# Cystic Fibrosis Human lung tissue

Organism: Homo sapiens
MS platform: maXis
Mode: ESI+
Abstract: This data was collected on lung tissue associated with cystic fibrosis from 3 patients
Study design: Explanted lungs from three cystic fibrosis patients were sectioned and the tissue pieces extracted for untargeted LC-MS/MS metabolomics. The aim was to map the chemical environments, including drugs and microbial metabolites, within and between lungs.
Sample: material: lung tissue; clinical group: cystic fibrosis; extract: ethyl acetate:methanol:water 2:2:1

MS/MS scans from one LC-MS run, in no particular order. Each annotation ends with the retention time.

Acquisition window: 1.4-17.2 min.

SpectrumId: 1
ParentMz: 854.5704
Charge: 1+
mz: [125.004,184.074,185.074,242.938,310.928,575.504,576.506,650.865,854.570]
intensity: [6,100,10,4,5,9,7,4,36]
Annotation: phosphatidylcholine; PC 42:10; C50H80NO8P; [M+H]+. Sum composition; the individual chains are not resolved. Retention 12.0 min.
Peaks:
  576.506 = C33H71NO4P+
  854.570 = C50H81NO8P+ precursor

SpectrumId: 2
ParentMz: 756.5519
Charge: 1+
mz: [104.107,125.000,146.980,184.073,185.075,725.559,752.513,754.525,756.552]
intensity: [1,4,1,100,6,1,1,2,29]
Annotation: PC 34:3, C42H78NO8P, [M+H]+; phosphatidylcholine by its class-specific fragments. Only the total of carbons and double bonds is known. Retention 15.4 min.

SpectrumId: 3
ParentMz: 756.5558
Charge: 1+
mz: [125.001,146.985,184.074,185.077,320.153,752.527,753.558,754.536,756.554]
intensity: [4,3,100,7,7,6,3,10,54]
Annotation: Likely formula C42H78NO8P ([M+H]+, ion C42H79NO8P+). Likely class: Glycerophospholipids. (p = 0.96). Retention 13.5 min.

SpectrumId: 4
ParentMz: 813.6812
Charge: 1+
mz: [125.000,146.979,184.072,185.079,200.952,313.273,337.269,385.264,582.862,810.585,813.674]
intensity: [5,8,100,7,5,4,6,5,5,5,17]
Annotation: Lipid SM 42:2;O2 (C47H93N2O6P, [M+H]+); chains and positions are not fixed. (p = 0.92). Retention 11.8 min.
Peaks:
  313.273 = C19H37O3+
  813.674 = C47H94N2O6P+ precursor

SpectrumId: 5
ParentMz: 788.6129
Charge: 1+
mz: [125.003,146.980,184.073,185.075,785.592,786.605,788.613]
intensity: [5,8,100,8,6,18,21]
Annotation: Likely formula C44H86NO8P ([M+H]+, ion C44H87NO8P+). (p = 0.96). Retention 11.2 min.

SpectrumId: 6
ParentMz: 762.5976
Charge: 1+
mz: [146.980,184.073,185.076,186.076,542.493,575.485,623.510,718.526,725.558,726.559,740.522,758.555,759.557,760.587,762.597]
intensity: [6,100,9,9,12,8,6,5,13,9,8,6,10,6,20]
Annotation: Lipid PC 34:0 (C42H84NO8P, [M+H]+); chains and positions are not fixed. (p = 0.94). Retention 15.6 min.

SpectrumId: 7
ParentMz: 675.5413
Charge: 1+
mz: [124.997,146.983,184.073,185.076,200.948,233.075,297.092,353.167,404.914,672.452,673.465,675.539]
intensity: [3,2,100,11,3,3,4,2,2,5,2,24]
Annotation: Likely formula C37H75N2O6P ([M+H]+, ion C37H76N2O6P+). (p = 0.94). Retention 11.2 min.

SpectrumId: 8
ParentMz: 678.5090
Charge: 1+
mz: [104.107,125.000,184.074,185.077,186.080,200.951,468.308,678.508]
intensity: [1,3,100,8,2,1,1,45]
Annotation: [M+H]+ of PC 28:0, C36H72NO8P (rule-based lipid annotation). Retention 12.3 min.

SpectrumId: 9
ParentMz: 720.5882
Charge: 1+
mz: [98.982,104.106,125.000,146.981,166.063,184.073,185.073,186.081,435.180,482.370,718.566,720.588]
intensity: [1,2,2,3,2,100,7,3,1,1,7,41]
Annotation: Lipid PC O-32:0 (C40H82NO7P, [M+H]+); chains and positions are not fixed. (p = 0.91). Retention 11.2 min.

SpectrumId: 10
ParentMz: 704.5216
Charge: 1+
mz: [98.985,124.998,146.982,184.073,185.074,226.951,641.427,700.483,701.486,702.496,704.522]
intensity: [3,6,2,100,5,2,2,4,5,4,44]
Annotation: Lipid: PC 30:1 (C38H74NO8P, [M+H]+). Only the total of carbons and double bonds is known. Retention 12.4 min.

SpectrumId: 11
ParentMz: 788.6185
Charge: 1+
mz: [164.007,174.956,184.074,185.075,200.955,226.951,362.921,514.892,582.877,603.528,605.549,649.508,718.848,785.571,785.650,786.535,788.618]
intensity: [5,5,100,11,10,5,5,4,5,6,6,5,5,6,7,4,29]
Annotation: PC 36:1, C44H86NO8P, [M+H]+; phosphatidylcholine by its class-specific fragments. Retention 14.2 min.
Peaks:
  605.549 = C39H73O4+ (loss of C5H14NO4P)
  788.618 = C44H87NO8P+ precursor

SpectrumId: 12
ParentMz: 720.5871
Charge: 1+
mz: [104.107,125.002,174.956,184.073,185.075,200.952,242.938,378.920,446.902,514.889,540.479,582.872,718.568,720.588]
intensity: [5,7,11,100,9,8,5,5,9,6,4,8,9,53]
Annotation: ether phosphatidylcholine; PC O-32:0; C40H82NO7P; [M+H]+. Only the total of carbons and double bonds is known. Retention 11.7 min.
Peaks:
  104.107 = C5H14NO+
  720.588 = C40H83NO7P+ precursor

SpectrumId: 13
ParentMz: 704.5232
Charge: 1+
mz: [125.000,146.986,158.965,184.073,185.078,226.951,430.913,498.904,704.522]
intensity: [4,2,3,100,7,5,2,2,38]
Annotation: Likely formula C38H74NO8P ([M+H]+, ion C38H75NO8P+). Likely class: Glycerophospholipids. (p = 0.99). Retention 12.9 min.

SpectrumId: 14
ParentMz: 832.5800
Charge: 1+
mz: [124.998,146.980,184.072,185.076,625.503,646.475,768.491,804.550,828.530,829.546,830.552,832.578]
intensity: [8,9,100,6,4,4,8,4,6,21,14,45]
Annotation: Likely formula C48H82NO8P ([M+H]+, ion C48H83NO8P+). Likely class: Glycerophospholipids. (p = 0.95). Retention 15.6 min.
Peaks:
  804.550 = C46H79NO8P+ (loss of C2H4)
  832.578 = C48H83NO8P+ precursor

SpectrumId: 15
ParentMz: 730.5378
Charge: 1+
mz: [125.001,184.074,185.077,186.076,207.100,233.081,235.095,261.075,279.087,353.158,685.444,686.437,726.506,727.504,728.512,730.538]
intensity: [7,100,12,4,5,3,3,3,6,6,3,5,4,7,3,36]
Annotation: Level 3: PC 32:2 | C40H76NO8P | [M+H]+. Sum composition; the individual chains are not resolved. Retention 12.9 min.
Peaks:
  207.100 = C12H15O3+
  730.538 = C40H77NO8P+ precursor

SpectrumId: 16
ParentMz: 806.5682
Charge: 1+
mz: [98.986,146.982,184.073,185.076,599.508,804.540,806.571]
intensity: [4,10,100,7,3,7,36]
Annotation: Likely formula C46H80NO8P ([M+H]+, ion C46H81NO8P+). Likely class: Glycerophospholipids. (p = 0.93). Retention 15.3 min.

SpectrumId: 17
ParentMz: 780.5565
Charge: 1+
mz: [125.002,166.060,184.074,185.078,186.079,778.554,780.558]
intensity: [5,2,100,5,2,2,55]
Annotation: Lipid: PC 36:5 (C44H78NO8P, [M+H]+). Only the total of carbons and double bonds is known. Retention 13.5 min.
